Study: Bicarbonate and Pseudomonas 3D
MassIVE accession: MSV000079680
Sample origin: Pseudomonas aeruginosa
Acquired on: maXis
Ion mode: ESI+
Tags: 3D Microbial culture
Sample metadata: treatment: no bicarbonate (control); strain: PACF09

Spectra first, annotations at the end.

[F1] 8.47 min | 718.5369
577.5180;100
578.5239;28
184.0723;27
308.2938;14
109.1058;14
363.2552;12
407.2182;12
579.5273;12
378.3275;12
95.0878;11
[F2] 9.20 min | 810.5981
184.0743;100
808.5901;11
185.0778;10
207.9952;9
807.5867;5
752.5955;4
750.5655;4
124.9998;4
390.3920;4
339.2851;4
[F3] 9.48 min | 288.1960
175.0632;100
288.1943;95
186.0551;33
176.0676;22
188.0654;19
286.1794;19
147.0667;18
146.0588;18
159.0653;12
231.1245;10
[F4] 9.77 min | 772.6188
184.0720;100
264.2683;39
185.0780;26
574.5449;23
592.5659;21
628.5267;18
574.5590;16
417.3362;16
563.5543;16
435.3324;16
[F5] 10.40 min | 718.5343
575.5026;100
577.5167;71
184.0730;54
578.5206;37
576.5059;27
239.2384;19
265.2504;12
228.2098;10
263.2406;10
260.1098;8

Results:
F1 (718.5369): Ion formula C39H77NO8P+; adduct and structure open.
Fragment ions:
  577.5180 C37H69O4+
  407.2182 C19H36O7P+
  308.2938 C20H38NO+
  184.0723 C5H15NO4P+
F2 (810.5981): PC 38:4, C46H84NO8P, [M+H]+; phosphatidylcholine by its class-specific fragments. Only the total of carbons and double bonds is known.
Fragment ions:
  752.5955 C44H83NO6P+ (C2H2O2 lost)
  124.9998 C2H6O4P+
F3 (288.1960): Ion formula C18H26NO2+; adduct and structure open. Likely class: Quinolines and derivatives. (p = 0.98).
Fragment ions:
  288.1943 C18H26NO2+ precursor
  231.1245 C14H17NO2+•
  175.0632 C10H9NO2+•
  147.0667 C9H9NO+•
  146.0588 C9H8NO+
F4 (772.6188): [M+H]+ of PC O-36:2, C44H86NO7P (rule-based lipid annotation).
Fragment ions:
  592.5659 C38H74NO3+
  563.5543 C41H71+
  417.3362 C27H45O3+
  264.2683 C18H34N+
  184.0720 C5H15NO4P+
F5 (718.5343): Ion formula C39H77NO8P+; adduct and structure open. Likely class: Glycerophospholipids. (p = 0.99).
Fragment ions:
  577.5167 C37H69O4+
  575.5026 C37H67O4+
  265.2504 C18H33O+
  239.2384 C16H31O+
  184.0730 C5H15NO4P+
